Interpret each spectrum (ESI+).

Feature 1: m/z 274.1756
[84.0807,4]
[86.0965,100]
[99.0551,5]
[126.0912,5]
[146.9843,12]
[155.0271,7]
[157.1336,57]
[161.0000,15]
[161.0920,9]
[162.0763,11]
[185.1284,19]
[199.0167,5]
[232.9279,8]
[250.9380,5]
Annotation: Likely formula C12H23N3O4 ([M+H]+, ion C12H24N3O4+). (p = 0.96). RT = 0.5 min.
Candidates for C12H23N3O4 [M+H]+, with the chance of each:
- Leu-Ala-Ala, CC(C)CC(N)C(=O)NC(C)C(=O)NC(C)C(=O)O (27%)
- Ile-Ala-Ala, CCC(C)C(N)C(=O)NC(C)C(=O)NC(C)C(=O)O (11%)
- Ala-Ile-Ala, CCC(C)C(NC(=O)C(C)N)C(=O)NC(C)C(=O)O (6%)
- Ala-Leu-Ala, CC(C)CC(NC(=O)C(C)N)C(=O)NC(C)C(=O)O (4%)
- something else (52%)
Peaks:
- 185.1284: C9H17N2O2+
- 162.0763: C6H12NO4+
- 161.0920: C6H13N2O3+
- 157.1336: C8H17N2O+
- 126.0912: C7H12NO+
- 99.0551: C4H7N2O+
- 86.0965: C5H12N+
- 84.0807: C5H10N+

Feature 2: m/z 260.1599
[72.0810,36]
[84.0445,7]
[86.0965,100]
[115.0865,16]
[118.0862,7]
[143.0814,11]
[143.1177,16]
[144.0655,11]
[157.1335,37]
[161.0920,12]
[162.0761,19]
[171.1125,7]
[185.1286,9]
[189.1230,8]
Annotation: Likely formula C11H21N3O4 ([M+H]+, ion C11H22N3O4+). (p = 0.95). RT = 0.5 min.
Candidates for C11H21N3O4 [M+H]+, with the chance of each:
- Gln-Ile, CCC(C)C(NC(=O)C(N)CCC(N)=O)C(=O)O (12%)
- something else (88%)
Peaks:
- 189.1230: C8H17N2O3+
- 185.1286: C9H17N2O2+
- 171.1125: C8H15N2O2+
- 162.0761: C6H12NO4+
- 161.0920: C6H13N2O3+
- 157.1335: C8H17N2O+
- 144.0655: C6H10NO3+
- 143.1177: C7H15N2O+
- 143.0814: C6H11N2O2+
- 118.0862: C5H12NO2+
- 115.0865: C5H11N2O+
- 86.0965: C5H12N+
- 84.0445: C4H6NO+
- 72.0810: C4H10N+

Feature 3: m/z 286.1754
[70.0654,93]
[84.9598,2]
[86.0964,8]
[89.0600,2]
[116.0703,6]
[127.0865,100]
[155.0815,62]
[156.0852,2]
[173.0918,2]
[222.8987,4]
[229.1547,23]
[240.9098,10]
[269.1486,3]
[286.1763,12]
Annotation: Likely formula C13H23N3O4 ([M+H]+, ion C13H24N3O4+). (p = 0.97). RT = 1.3 min.
Candidates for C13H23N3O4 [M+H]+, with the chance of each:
- Gly-Pro-Ile, CCC(C)C(NC(=O)C1CCCN1C(=O)CN)C(=O)O (15%)
- Gly-Pro-Leu, CC(C)CC(NC(=O)C1CCCN1C(=O)CN)C(=O)O (10%)
- something else (75%)
Peaks:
- 286.1763: precursor
- 229.1547: C11H21N2O3+
- 155.0815: C7H11N2O2+
- 127.0865: C6H11N2O+
- 116.0703: C5H10NO2+
- 86.0964: C5H12N+
- 70.0654: C4H8N+

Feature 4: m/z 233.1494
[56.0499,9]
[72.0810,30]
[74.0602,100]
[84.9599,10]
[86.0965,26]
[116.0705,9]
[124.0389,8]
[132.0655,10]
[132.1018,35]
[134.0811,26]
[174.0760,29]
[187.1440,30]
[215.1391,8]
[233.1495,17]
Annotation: Likely formula C10H20N2O4 ([M+H]+, ion C10H21N2O4+). (p = 0.92). RT = 0.5 min.
Candidates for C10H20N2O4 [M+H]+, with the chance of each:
- Threonylleucine, CC(C)CC(NC(=O)C(N)C(C)O)C(=O)O (17%)
- Thr-Ile, CCC(C)C(NC(=O)C(N)C(C)O)C(=O)O (8%)
- something else (75%)
Peaks:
- 233.1495: precursor
- 215.1391: C10H19N2O3+
- 187.1440: C9H19N2O2+
- 174.0760: C7H12NO4+
- 134.0811: C5H12NO3+
- 132.1018: C6H14NO2+
- 132.0655: C5H10NO3+
- 124.0389: C6H6NO2+
- 116.0705: C5H10NO2+
- 86.0965: C5H12N+
- 74.0602: C3H8NO+
- 72.0810: C4H10N+
- 56.0499: C3H6N+

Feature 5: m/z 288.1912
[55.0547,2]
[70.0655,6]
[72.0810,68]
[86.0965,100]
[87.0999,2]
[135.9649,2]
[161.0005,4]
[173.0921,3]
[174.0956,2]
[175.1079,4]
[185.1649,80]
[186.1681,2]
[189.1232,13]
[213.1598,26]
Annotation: Likely formula C13H25N3O4 ([M+H]+, ion C13H26N3O4+). Class: Polypeptides. (p = 0.99). RT = 0.6 min.
Candidates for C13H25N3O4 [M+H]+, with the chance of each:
- Ile-Val-Gly, CCC(C)C(N)C(=O)NC(C(=O)NCC(=O)O)C(C)C (43%)
- Val-Ile-Gly, CCC(C)C(NC(=O)C(N)C(C)C)C(=O)NCC(=O)O (4%)
- something else (53%)
Peaks:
- 213.1598: C11H21N2O2+
- 189.1232: C8H17N2O3+
- 185.1649: C10H21N2O+
- 175.1079: C7H15N2O3+
- 86.0965: C5H12N+
- 72.0810: C4H10N+
- 70.0655: C4H8N+

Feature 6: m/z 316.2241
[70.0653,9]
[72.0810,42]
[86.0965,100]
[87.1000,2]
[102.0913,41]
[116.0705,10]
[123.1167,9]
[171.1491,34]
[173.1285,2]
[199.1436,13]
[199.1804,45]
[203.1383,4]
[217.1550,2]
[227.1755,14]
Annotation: Likely formula C15H29N3O4 ([M+H]+, ion C15H30N3O4+). (p = 0.96). RT = 1.5 min.
Peaks:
- 227.1755: C12H23N2O2+
- 203.1383: C9H19N2O3+
- 199.1804: C11H23N2O+
- 199.1436: C10H19N2O2+
- 171.1491: C9H19N2O+
- 123.1167: C9H15+
- 116.0705: C5H10NO2+
- 102.0913: C5H12NO+
- 86.0965: C5H12N+
- 72.0810: C4H10N+
- 70.0653: C4H8N+

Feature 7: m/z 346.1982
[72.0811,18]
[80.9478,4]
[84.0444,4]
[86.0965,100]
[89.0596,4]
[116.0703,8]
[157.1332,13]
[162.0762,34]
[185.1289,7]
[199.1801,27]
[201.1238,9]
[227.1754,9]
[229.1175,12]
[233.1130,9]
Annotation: Likely formula C15H27N3O6 ([M+H]+, ion C15H28N3O6+). (p = 0.94). RT = 1.3 min.
Peaks:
- 233.1130: C9H17N2O5+
- 229.1175: C10H17N2O4+
- 227.1754: C12H23N2O2+
- 201.1238: C9H17N2O3+
- 199.1801: C11H23N2O+
- 185.1289: C9H17N2O2+
- 162.0762: C6H12NO4+
- 157.1332: C8H17N2O+
- 116.0703: C5H10NO2+
- 86.0965: C5H12N+
- 72.0811: C4H10N+

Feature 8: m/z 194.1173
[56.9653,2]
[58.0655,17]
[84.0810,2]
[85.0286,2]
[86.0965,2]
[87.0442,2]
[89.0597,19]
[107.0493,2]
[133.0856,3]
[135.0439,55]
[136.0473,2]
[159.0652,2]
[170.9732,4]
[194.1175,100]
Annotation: Ion formula C11H16NO2+; adduct and structure open. (p = 0.99). RT = 0.4 min.
Candidates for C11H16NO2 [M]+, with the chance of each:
- (4-carboxyphenyl)methyl-trimethylazanium, C[N+](C)(C)Cc1ccc(C(=O)O)cc1 (15%)
- C[N+](C)(C)CC(=O)c1ccc(O)cc1 (in silico) (7%)
- something else (78%)
Peaks:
- 194.1175: precursor
- 135.0439: C8H7O2+
- 107.0493: C7H7O+
- 87.0442: C4H7O2+
- 58.0655: C3H8N+

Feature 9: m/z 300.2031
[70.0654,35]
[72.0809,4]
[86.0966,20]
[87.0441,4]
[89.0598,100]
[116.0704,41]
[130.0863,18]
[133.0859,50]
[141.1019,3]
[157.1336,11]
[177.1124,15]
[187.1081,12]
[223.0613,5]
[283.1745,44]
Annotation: Ion formula C12H30NO7+; adduct and structure open. Class: Organooxygen compounds. (p = 1.00). RT = 1.6 min.
Peaks:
- 283.1745: C12H27O7+
- 133.0859: C6H13O3+
- 89.0598: C4H9O2+

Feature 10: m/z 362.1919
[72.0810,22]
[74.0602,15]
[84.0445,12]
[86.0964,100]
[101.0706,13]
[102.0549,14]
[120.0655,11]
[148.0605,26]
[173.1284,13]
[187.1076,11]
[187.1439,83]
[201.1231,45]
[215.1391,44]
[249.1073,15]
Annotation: Likely formula C15H27N3O7 ([M+H]+, ion C15H28N3O7+). (p = 0.99). RT = 0.5 min.
Candidates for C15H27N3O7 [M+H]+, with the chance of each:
- Leu-Thr-Glu, CC(C)CC(N)C(=O)NC(C(=O)NC(CCC(=O)O)C(=O)O)C(C)O (12%)
- Ile-Thr-Glu, CCC(C)C(N)C(=O)NC(C(=O)NC(CCC(=O)O)C(=O)O)C(C)O (9%)
- something else (79%)
Peaks:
- 249.1073: C9H17N2O6+
- 215.1391: C10H19N2O3+
- 201.1231: C9H17N2O3+
- 187.1439: C9H19N2O2+
- 187.1076: C8H15N2O3+
- 173.1284: C8H17N2O2+
- 148.0605: C5H10NO4+
- 120.0655: C4H10NO3+
- 102.0549: C4H8NO2+
- 101.0706: C4H9N2O+
- 86.0964: C5H12N+
- 84.0445: C4H6NO+
- 74.0602: C3H8NO+
- 72.0810: C4H10N+

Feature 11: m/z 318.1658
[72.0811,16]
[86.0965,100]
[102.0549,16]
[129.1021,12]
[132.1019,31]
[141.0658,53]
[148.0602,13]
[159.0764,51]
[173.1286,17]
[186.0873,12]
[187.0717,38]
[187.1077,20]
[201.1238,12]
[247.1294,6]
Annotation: Likely formula C13H23N3O6 ([M+H]+, ion C13H24N3O6+). (p = 0.97). RT = 0.8 min.
Peaks:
- 247.1294: C10H19N2O5+
- 201.1238: C9H17N2O3+
- 187.1077: C8H15N2O3+
- 187.0717: C7H11N2O4+
- 186.0873: C7H12N3O3+
- 173.1286: C8H17N2O2+
- 159.0764: C6H11N2O3+
- 148.0602: C5H10NO4+
- 141.0658: C6H9N2O2+
- 132.1019: C6H14NO2+
- 129.1021: C6H13N2O+
- 102.0549: C4H8NO2+
- 86.0965: C5H12N+
- 72.0811: C4H10N+

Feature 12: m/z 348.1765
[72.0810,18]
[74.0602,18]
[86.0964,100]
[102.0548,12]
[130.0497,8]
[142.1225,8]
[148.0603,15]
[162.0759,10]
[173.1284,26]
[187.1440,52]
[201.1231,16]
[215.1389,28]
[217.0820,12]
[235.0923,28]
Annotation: Likely formula C14H25N3O7 ([M+H]+, ion C14H26N3O7+). Class: Polypeptides. (p = 0.95). RT = 0.4 min.
Candidates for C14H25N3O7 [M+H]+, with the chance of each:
- Leu-Ser-Glu, CC(C)CC(N)C(=O)NC(CO)C(=O)NC(CCC(=O)O)C(=O)O (14%)
- something else (86%)
Peaks:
- 235.0923: C8H15N2O6+
- 217.0820: C8H13N2O5+
- 215.1389: C10H19N2O3+
- 201.1231: C9H17N2O3+
- 187.1440: C9H19N2O2+
- 173.1284: C8H17N2O2+
- 162.0759: C6H12NO4+
- 148.0603: C5H10NO4+
- 142.1225: C8H16NO+
- 130.0497: C5H8NO3+
- 102.0548: C4H8NO2+
- 86.0964: C5H12N+
- 74.0602: C3H8NO+
- 72.0810: C4H10N+

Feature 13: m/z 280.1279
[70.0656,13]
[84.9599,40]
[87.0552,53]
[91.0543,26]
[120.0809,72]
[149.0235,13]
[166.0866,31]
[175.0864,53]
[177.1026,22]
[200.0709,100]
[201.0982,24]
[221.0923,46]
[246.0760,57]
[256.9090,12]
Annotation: Formula C13H17N3O4, ion [M+H]+. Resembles asparaginyl-phenylalanine (NC(=O)CC(N)C(=O)NC(Cc1ccccc1)C(=O)O) but not peak for peak; possibly an isomer. RT = 0.8 min.
Peaks:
- 221.0923: C11H13N2O3+
- 200.0709: C12H10NO2+
- 177.1026: C10H13N2O+
- 175.0864: C10H11N2O+
- 166.0866: C9H12NO2+
- 149.0235: C8H5O3+
- 120.0809: C8H10N+
- 91.0543: C7H7+
- 87.0552: C3H7N2O+
- 70.0656: C4H8N+

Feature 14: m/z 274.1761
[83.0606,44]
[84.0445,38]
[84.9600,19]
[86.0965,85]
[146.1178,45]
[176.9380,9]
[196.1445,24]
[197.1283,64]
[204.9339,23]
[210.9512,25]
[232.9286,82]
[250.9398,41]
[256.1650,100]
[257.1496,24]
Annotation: Likely formula C12H23N3O4 ([M+H]+, ion C12H24N3O4+). Class: Carboxylic acids and derivatives. (p = 0.90). RT = 1.6 min.
Peaks:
- 257.1496: C12H21N2O4+
- 256.1650: C12H22N3O3+
- 197.1283: C10H17N2O2+
- 196.1445: C10H18N3O+
- 146.1178: C7H16NO2+
- 86.0965: C5H12N+
- 84.0445: C4H6NO+
- 83.0606: C4H7N2+

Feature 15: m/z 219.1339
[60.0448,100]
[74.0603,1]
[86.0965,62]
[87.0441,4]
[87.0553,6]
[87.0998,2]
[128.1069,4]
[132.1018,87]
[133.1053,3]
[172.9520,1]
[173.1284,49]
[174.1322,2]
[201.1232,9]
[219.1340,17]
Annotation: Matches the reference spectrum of Serylleucine. Formula C9H18N2O4, ion [M+H]+, structure CC(C)CC(NC(=O)C(N)CO)C(=O)O. A positional isomer or stereoisomer could give the same spectrum. RT = 0.5 min.
Peaks:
- 219.1340: precursor
- 201.1232: C9H17N2O3+
- 173.1284: C8H17N2O2+
- 132.1018: C6H14NO2+
- 128.1069: C7H14NO+
- 87.0553: C3H7N2O+
- 86.0965: C5H12N+
- 60.0448: C2H6NO+

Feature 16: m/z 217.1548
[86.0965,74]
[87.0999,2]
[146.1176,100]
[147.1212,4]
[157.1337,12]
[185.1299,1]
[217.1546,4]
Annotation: Likely formula C10H20N2O3 ([M+H]+, ion C10H21N2O3+). (p = 0.99). RT = 1.6 min.
Peaks:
- 217.1546: precursor
- 157.1337: C8H17N2O+
- 146.1176: C7H16NO2+
- 86.0965: C5H12N+

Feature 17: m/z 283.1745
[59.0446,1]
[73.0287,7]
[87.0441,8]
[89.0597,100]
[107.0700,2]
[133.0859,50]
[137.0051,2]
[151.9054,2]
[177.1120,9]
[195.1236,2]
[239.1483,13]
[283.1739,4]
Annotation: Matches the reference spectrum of Hexaethylene glycol. Formula C12H26O7, ion [M+H]+, structure C(COCCOCCOCCO)OCCOCCO. RT = 1.3 min.
Peaks:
- 283.1739: precursor
- 239.1483: C10H23O6+
- 195.1236: C8H19O5+ (*OCCOCCOCCOCCO)
- 177.1120: C8H17O4+ (*CCOCCOCCOCCO)
- 133.0859: C6H13O3+ (*CCOCCOCCO)
- 89.0597: C4H9O2+ (*CCOCCO)
- 87.0441: C4H7O2+

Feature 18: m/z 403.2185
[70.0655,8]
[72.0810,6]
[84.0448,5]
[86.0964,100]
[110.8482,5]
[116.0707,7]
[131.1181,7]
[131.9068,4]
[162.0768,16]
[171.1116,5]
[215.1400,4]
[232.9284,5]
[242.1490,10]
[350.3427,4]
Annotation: Ion formula C17H31N4O7+; adduct and structure open. This ion alone may not settle the call. (p = 0.94). RT = 1.3 min.
Peaks:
- 242.1490: C11H20N3O3+
- 215.1400: C10H19N2O3+
- 162.0768: C6H12NO4+
- 131.1181: C6H15N2O+
- 116.0707: C5H10NO2+
- 86.0964: C5H12N+
- 84.0448: C4H6NO+
- 72.0810: C4H10N+
- 70.0655: C4H8N+

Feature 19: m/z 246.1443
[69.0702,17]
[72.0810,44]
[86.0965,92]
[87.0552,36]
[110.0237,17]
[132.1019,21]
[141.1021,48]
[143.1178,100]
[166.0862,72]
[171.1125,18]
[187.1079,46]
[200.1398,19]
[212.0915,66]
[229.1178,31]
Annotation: Likely formula C10H19N3O4 ([M+H]+, ion C10H20N3O4+). Class: Carboxylic acids and derivatives. (p = 0.97). RT = 0.5 min.
Peaks:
- 229.1178: C10H17N2O4+
- 200.1398: C9H18N3O2+
- 187.1079: C8H15N2O3+
- 171.1125: C8H15N2O2+
- 166.0862: C9H12NO2+
- 143.1178: C7H15N2O+
- 141.1021: C7H13N2O+
- 132.1019: C6H14NO2+
- 110.0237: C5H4NO2+
- 87.0552: C3H7N2O+
- 86.0965: C5H12N+
- 72.0810: C4H10N+
- 69.0702: C5H9+

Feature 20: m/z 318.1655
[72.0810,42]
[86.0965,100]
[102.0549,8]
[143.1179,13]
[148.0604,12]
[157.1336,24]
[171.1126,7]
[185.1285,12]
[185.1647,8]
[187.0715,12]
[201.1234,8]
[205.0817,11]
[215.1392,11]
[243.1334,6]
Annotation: Likely formula C13H23N3O6 ([M+H]+, ion C13H24N3O6+). (p = 0.97). RT = 0.4 min.
Candidates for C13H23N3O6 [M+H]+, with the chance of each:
- Ala-Val-Glu, CC(N)C(=O)NC(C(=O)NC(CCC(=O)O)C(=O)O)C(C)C (9%)
- Val-Ala-Glu, CC(NC(=O)C(N)C(C)C)C(=O)NC(CCC(=O)O)C(=O)O (7%)
- Gly-Ile-Glu, CCC(C)C(NC(=O)CN)C(=O)NC(CCC(=O)O)C(=O)O (3%)
- something else (81%)
Peaks:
- 243.1334: C11H19N2O4+
- 215.1392: C10H19N2O3+
- 205.0817: C7H13N2O5+
- 201.1234: C9H17N2O3+
- 187.0715: C7H11N2O4+
- 185.1647: C10H21N2O+
- 185.1285: C9H17N2O2+
- 171.1126: C8H15N2O2+
- 157.1336: C8H17N2O+
- 148.0604: C5H10NO4+
- 143.1179: C7H15N2O+
- 102.0549: C4H8NO2+
- 86.0965: C5H12N+
- 72.0810: C4H10N+

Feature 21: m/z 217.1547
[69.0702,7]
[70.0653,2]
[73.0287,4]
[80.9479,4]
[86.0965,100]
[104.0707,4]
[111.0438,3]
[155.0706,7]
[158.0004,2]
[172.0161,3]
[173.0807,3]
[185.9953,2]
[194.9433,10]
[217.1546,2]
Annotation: Likely formula C10H20N2O3 ([M+H]+, ion C10H21N2O3+). (p = 0.97). RT = 1.0 min.
Peaks:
- 217.1546: precursor
- 104.0707: C4H10NO2+
- 86.0965: C5H12N+
- 73.0287: C3H5O2+
- 69.0702: C5H9+

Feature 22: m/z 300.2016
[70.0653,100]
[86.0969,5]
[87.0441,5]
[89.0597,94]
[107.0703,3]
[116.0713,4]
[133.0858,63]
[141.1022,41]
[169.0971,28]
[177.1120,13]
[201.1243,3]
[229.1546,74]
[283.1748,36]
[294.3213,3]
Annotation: Ion formula C12H30NO7+; adduct and structure open. (p = 1.00). RT = 1.1 min.
Peaks:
- 283.1748: C12H27O7+
- 133.0858: C6H13O3+
- 89.0597: C4H9O2+
- 87.0441: C4H7O2+

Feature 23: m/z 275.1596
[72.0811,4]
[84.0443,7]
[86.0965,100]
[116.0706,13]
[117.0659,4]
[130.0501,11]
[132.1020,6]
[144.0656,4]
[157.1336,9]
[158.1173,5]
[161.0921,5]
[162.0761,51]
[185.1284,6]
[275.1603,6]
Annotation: Likely formula C12H22N2O5 ([M+H]+, ion C12H23N2O5+). (p = 0.97). RT = 0.6 min.
Peaks:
- 275.1603: precursor
- 185.1284: C9H17N2O2+
- 162.0761: C6H12NO4+
- 161.0921: C6H13N2O3+
- 158.1173: C8H16NO2+
- 157.1336: C8H17N2O+
- 144.0656: C6H10NO3+
- 132.1020: C6H14NO2+
- 130.0501: C5H8NO3+
- 116.0706: C5H10NO2+
- 86.0965: C5H12N+
- 84.0443: C4H6NO+
- 72.0811: C4H10N+

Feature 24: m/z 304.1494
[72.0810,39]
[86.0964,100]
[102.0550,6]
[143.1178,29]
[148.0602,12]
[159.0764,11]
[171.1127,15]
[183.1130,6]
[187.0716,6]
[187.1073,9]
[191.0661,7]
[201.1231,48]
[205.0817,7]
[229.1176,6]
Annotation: Likely formula C12H21N3O6 ([M+H]+, ion C12H22N3O6+). (p = 0.96). RT = 0.4 min.
Peaks:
- 229.1176: C10H17N2O4+
- 205.0817: C7H13N2O5+
- 201.1231: C9H17N2O3+
- 191.0661: C6H11N2O5+
- 187.1073: C8H15N2O3+
- 187.0716: C7H11N2O4+
- 183.1130: C9H15N2O2+
- 171.1127: C8H15N2O2+
- 159.0764: C6H11N2O3+
- 148.0602: C5H10NO4+
- 143.1178: C7H15N2O+
- 102.0550: C4H8NO2+
- 86.0964: C5H12N+
- 72.0810: C4H10N+

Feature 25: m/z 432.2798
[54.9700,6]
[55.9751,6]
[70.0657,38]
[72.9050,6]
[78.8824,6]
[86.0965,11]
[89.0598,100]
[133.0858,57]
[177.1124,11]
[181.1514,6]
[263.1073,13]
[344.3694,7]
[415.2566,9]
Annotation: Ion formula C18H42NO10+; adduct and structure open. Class: Organooxygen compounds. (p = 1.00). RT = 0.9 min.
Peaks:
- 177.1124: C8H17O4+
- 133.0858: C6H13O3+
- 89.0598: C4H9O2+

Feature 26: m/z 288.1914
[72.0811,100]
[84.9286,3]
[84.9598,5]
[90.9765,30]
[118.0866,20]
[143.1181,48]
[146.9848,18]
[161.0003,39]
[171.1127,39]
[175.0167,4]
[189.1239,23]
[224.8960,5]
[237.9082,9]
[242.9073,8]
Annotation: Likely formula C13H25N3O4 ([M+H]+, ion C13H26N3O4+). (p = 0.95). RT = 1.1 min.
Candidates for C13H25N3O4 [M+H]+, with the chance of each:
- Ala-Val-Val, CC(N)C(=O)NC(C(=O)NC(C(=O)O)C(C)C)C(C)C (33%)
- something else (67%)
Peaks:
- 189.1239: C8H17N2O3+
- 171.1127: C8H15N2O2+
- 143.1181: C7H15N2O+
- 118.0866: C5H12NO2+
- 72.0811: C4H10N+

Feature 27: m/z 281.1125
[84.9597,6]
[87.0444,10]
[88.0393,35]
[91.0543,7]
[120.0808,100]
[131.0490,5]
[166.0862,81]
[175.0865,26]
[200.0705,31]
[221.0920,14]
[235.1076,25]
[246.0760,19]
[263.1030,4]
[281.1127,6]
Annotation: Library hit: Asp-Phe; C13H16N2O5; [M+H]+; NC(CC(=O)O)C(=O)NC(Cc1ccccc1)C(=O)O. RT = 1.0 min.
Peaks:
- 281.1127: precursor
- 263.1030: C13H15N2O4+
- 246.0760: C13H12NO4+
- 235.1076: C12H15N2O3+
- 221.0920: C11H13N2O3+ (*C(N)C(=O)NC(Cc1ccccc1)C(=O)O)
- 200.0705: C12H10NO2+
- 175.0865: C10H11N2O+
- 166.0862: C9H12NO2+ (*NC(Cc1ccccc1)C(=O)O)
- 131.0490: C9H7O+
- 120.0808: C8H10N+ phenylalanine immonium
- 91.0543: C7H7+ benzyl/tropylium
- 88.0393: C3H6NO2+

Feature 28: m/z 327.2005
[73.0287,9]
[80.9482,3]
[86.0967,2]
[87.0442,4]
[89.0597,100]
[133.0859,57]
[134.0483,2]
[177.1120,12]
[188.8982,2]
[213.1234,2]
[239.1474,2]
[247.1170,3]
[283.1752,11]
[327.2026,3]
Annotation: C14H30O8, seen as [M+H]+; assigned to heptaethylene glycol, OCCOCCOCCOCCOCCOCCOCCO. (p = 0.99). RT = 1.1 min.
Candidates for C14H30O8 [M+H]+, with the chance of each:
- heptaethylene glycol, OCCOCCOCCOCCOCCOCCOCCO (99%)
- something else (1%)
Peaks:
- 327.2026: precursor
- 283.1752: C12H27O7+
- 177.1120: C8H17O4+ (*CCOCCOCCOCCO)
- 133.0859: C6H13O3+ (*CCOCCOCCO)
- 89.0597: C4H9O2+ (*CCOCCO)
- 73.0287: C3H5O2+

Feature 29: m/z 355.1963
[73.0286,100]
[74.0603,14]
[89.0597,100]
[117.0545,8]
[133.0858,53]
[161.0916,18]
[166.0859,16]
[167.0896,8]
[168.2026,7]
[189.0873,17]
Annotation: Likely formula C15H30O9 ([M+H]+, ion C15H31O9+). (p = 0.95). RT = 1.3 min.
Candidates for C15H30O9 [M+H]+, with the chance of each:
- O=COCCOCCOCCOCCOCCOCCOCCO (in silico) (22%)
- something else (78%)
Peaks:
- 133.0858: C6H13O3+
- 117.0545: C5H9O3+
- 89.0597: C4H9O2+
- 73.0286: C3H5O2+

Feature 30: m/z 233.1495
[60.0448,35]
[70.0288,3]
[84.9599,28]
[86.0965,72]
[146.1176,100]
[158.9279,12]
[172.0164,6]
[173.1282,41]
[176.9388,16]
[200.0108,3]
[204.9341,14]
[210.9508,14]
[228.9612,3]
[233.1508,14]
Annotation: Likely formula C10H20N2O4 ([M+H]+, ion C10H21N2O4+). (p = 0.94). RT = 1.5 min.
Candidates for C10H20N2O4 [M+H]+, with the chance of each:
- CCC(C)C(NC(=O)C(N)CO)C(=O)OC (in silico) (12%)
- something else (88%)
Peaks:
- 233.1508: precursor
- 173.1282: C8H17N2O2+
- 146.1176: C7H16NO2+
- 86.0965: C5H12N+
- 60.0448: C2H6NO+

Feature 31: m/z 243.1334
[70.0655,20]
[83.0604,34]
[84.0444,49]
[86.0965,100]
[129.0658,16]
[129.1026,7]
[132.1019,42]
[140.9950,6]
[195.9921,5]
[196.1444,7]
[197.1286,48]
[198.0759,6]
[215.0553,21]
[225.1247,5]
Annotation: Ion formula C11H19N2O4+; adduct and structure open. (p = 1.00). RT = 0.5 min.
Peaks:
- 198.0759: C9H12NO4+
- 197.1286: C10H17N2O2+
- 132.1019: C6H14NO2+
- 129.1026: C6H13N2O+
- 129.0658: C5H9N2O2+
- 86.0965: C5H12N+
- 84.0444: C4H6NO+
- 83.0604: C4H7N2+
- 70.0655: C4H8N+

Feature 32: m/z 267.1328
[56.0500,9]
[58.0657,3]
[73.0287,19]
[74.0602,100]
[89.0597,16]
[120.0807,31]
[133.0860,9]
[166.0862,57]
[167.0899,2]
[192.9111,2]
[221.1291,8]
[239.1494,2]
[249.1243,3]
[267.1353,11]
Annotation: [M+H]+, C13H18N2O4, C(=O)(O)C(Cc1ccccc1)NC(=O)C(N)C(C)O, H-Thr-Phe-OH [level 2]. RT = 1.0 min.
Peaks:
- 267.1353: precursor
- 249.1243: C13H17N2O3+
- 221.1291: C12H17N2O2+
- 166.0862: C9H12NO2+ (*NC(Cc1ccccc1)C(=O)O)
- 120.0807: C8H10N+ phenylalanine immonium
- 74.0602: C3H8NO+
- 73.0287: C3H5O2+
- 58.0657: C3H8N+
- 56.0500: C3H6N+

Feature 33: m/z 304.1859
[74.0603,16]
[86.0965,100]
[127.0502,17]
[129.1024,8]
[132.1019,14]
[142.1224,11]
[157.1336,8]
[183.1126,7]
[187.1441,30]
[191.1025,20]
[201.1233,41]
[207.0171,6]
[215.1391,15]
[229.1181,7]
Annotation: Likely formula C13H25N3O5 ([M+H]+, ion C13H26N3O5+). (p = 0.94). RT = 0.6 min.
Candidates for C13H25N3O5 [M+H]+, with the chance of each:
- Ile-Thr-Ala, CCC(C)C(N)C(=O)NC(C(=O)NC(C)C(=O)O)C(C)O (45%)
- Leu-Thr-Ala, CC(C)CC(N)C(=O)NC(C(=O)NC(C)C(=O)O)C(C)O (6%)
- something else (49%)
Peaks:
- 229.1181: C10H17N2O4+
- 215.1391: C10H19N2O3+
- 201.1233: C9H17N2O3+
- 191.1025: C7H15N2O4+
- 187.1441: C9H19N2O2+
- 183.1126: C9H15N2O2+
- 157.1336: C8H17N2O+
- 142.1224: C8H16NO+
- 132.1019: C6H14NO2+
- 129.1024: C6H13N2O+
- 127.0502: C5H7N2O2+
- 86.0965: C5H12N+
- 74.0603: C3H8NO+

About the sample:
Source given for the study: environmental samples
Instrument: Q Exactive
Preparation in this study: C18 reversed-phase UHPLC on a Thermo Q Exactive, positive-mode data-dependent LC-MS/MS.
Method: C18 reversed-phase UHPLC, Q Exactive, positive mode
Study: EMP 500 Metabolomics
